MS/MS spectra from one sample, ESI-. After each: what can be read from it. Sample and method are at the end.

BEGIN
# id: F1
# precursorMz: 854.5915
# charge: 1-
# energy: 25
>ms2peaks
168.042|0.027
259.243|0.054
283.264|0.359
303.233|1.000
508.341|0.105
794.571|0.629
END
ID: Level 3: PC 18:0_20:4 | C46H84NO8P | [M+HCOO]-. Retention 10.2 min.
Fragment ions: 259.243 C19H31- | 283.264 C18H35O2- | 303.233 C20H31O2- | 508.341 C25H51NO7P- | 794.571 C45H81NO8P-

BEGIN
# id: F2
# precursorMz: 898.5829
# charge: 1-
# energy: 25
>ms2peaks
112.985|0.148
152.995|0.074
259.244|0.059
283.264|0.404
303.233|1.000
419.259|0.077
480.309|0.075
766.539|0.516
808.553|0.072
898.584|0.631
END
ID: Composition C48H85NO12P-; not identified further. Likely class: Glycerophospholipids. Confidence 0.93. Retention 10.2 min.
Fragment ions: 152.995 C3H6O5P- | 259.244 C19H31- | 283.264 C18H35O2- | 303.233 C20H31O2- | 419.259 C28H35O3- | 480.309 C23H47NO7P- | 766.539 C43H77NO8P- | 898.584 C48H85NO12P- (precursor)

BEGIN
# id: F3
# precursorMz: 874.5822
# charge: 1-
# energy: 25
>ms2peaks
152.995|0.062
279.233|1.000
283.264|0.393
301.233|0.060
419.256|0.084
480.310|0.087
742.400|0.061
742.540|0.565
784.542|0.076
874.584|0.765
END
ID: Composition C46H85NO12P-; not identified further. Confidence 0.94. Retention 10.2 min.
Fragment ions: 152.995 C3H6O5P- | 279.233 C18H31O2- | 283.264 C18H35O2- | 419.256 C21H40O6P- | 480.310 C23H47NO7P- | 742.540 C41H77NO8P- | 874.584 C46H85NO12P- (precursor)

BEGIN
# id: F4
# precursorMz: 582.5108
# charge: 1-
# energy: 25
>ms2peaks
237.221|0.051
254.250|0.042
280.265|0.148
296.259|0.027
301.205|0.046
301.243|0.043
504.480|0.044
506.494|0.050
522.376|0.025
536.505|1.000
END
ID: Composition C35H68NO5-; not identified further. Likely class: Sphingolipids. Confidence 1.00. Retention 10.2 min.
Fragment ions: 237.221 C16H29O- | 280.265 C18H34NO- | 504.480 C33H62NO2- | 506.494 C33H64NO2- | 536.505 C34H66NO3-

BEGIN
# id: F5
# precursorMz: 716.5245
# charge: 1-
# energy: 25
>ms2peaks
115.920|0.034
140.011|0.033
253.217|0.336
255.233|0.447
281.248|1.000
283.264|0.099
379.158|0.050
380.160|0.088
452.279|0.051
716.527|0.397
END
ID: phosphatidylethanolamine; PE 16:0_18:1; C39H76NO8P; [M-H]-. Double-bond positions are not determined. Retention 10.2 min.
Fragment ions: 253.217 C16H29O2- | 255.233 C16H31O2- | 281.248 C18H33O2- | 283.264 C18H35O2- | 452.279 C21H43NO7P- | 716.527 C39H75NO8P- (precursor)

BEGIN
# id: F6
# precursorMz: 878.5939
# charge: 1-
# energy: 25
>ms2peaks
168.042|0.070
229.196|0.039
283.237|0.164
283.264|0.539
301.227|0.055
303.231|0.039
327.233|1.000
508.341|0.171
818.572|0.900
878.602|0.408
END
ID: Fragments are those of a phosphatidylcholine. Mass fits PC 18:0_22:6, C48H84NO8P, as [M+HCOO]-. Retention 10.2 min.
Fragment ions: 168.042 C4H11NO4P- | 283.264 C18H35O2- | 327.233 C22H31O2- | 508.341 C25H51NO7P- | 818.572 C47H81NO8P-

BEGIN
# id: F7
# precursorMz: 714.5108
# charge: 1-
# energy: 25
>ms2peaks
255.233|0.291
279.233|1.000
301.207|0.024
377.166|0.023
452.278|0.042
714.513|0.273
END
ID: Likely formula C39H74NO8P ([M-H]-, ion C39H73NO8P-). Likely class: Glycerophospholipids. Confidence 0.98. Retention 10.2 min.
Fragment ions: 255.233 C16H31O2- | 279.233 C18H31O2- | 452.278 C21H43NO7P- | 714.513 C39H73NO8P- (precursor)

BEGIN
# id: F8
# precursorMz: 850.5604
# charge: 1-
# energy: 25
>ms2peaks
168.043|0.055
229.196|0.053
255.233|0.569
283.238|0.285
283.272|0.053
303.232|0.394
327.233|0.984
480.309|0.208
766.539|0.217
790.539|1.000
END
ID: PC 16:0_22:6, C46H80NO8P, [M+HCOO]-; phosphatidylcholine by its class-specific fragments. Retention 10.2 min.
Fragment ions: 168.043 C4H11NO4P- | 229.196 C17H25- | 255.233 C16H31O2- | 303.232 C20H31O2- | 327.233 C22H31O2- | 480.309 C23H47NO7P- | 766.539 C43H77NO8P- | 790.539 C45H77NO8P-

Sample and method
Species: Mus musculus
Acquired on: Thermo Q Exactive Plus Orbitrap
Preparation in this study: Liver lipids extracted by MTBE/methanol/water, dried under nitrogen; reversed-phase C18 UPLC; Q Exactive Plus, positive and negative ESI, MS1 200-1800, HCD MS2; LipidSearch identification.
Treatment: 24 h fasting, no NAC
Genotype: wild type
Material: liver
Method: negative mode, reversed phase C18
Run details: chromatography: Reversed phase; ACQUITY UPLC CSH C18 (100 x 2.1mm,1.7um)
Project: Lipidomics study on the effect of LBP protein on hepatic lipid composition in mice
